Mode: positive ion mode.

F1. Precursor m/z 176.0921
55.9353[11]; 69.0344[20] <C4H5O+>; 70.0660[100] <C4H8N+>; 84.0816[20] <C5H10N+ (loss of C2H4O4)>; 87.0448[72] <C4H7O2+ (loss of C3H7NO2)>; 98.0607[80] <C5H8NO+ (loss of C2H6O3)>; 112.0762[11] <C6H10NO+ (loss of CH2O2 + H2O)>; 116.0711[35] <C5H10NO2+ (loss of C2H4O2)>; 130.0866[14] <C6H12NO2+ (loss of CH2O2)>; 176.0919[33] <C7H14NO4+ (precursor)>
What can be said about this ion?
Likely formula C7H13NO4 ([M+H]+, ion C7H14NO4+). It comes off at 1.5 min. CE 60.
Chance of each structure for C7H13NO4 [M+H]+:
- Spermidic acid, O=C(O)CCCNCCC(=O)O: 39%
- not listed: 61%

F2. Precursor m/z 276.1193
55.9353[19]; 56.0504[25] <C3H6N+>; 70.0660[17] <C4H8N+>; 72.9380[15]; 83.0611[30] <C4H7N2+>; 84.0452[100] <C4H6NO+>; 84.0815[32] <C5H10N+>; 90.0557[17] <C3H8NO2+>; 258.1089[22]; 276.1193[49] <C10H18N3O6+ (precursor)>
What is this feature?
Best formula C10H17N3O6 as [M+H]+; not identified further. It comes off at 1.5 min. CE 60.

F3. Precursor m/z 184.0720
68.0503[53] <C4H6N+>; 70.0660[29] <C4H8N+>; 96.0450[71] <C5H6NO+ (loss of C2H4N2O2)>; 112.0397[50] <C5H6NO2+ (loss of C2H4N2O)>; 114.0554[29] <C5H8NO2+ (loss of C2H2N2O)>; 116.9726[41]; 137.0473[51]; 138.0664[100] <C6H8N3O+ (loss of CH2O2)>; 140.0343[32] <C6H6NO3+ (loss of CH4N2)>; 184.0729[59] <C7H10N3O3+ (precursor)>
Which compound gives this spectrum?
Likely formula C7H9N3O3 ([M+H]+, ion C7H10N3O3+). It comes off at 1.9 min. CE 60.
Chance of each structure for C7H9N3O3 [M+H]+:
- Cc1nc(N)[nH]c(=O)c1CC(=O)O: 36%
- not listed: 64%

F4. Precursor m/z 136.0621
67.0299[3] <C3H3N2+ (loss of C2H3N3)>; 82.0408[1] <C3H4N3+ (loss of C2H2N2)>; 92.0250[6] <C4H2N3+ (loss of CH4N2)>; 94.0406[7] <C4H4N3+ (loss of CH2N2)>; 109.0514[2] <C4H5N4+ (loss of HCN)>; 119.0356[31] <C5H3N4+ (loss of NH3)>; 136.0620[100] <C5H6N5+ (precursor)>
Which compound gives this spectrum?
Adenine, C5H5N5, [M+H]+, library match (level 2). SMILES Nc1nc[nH]c2ncnc1-2. Belongs to Organoheterocyclic compounds / Imidazopyrimidines. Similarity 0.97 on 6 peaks. It comes off at 2.1 min. CE 60.

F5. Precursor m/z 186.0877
55.9354[6]; 69.0456[13] <C3H5N2+>; 70.0660[7] <C4H8N+>; 72.0452[12] <C3H6NO+>; 87.0560[53] <C3H7N2O+ (loss of C4H5NO2)>; 115.0506[14] <C4H7N2O2+ (loss of C3H5NO)>; 140.0820[15] <C6H10N3O+ (loss of CH2O2)>; 140.1069[7]; 158.0925[9] <C6H12N3O2+ (loss of CO)>; 186.0876[100] <C7H12N3O3+ (precursor)>
Identity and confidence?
Composition C7H12N3O3+; not identified further. It comes off at 2.1 min. CE 60.

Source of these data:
Organism: Rattus norvegicus
Instrument: Thermo Q Exactive Orbitrap
Material: feces
Treatment: normal saline (control)
Health: healthy control
Sample metadata: sample source: normal saline; duration: 2 weeks; chromatography: Reversed phase; ACQUITY UPLC HSS T3 (100 x 2.1mm, 1.8um)
Project: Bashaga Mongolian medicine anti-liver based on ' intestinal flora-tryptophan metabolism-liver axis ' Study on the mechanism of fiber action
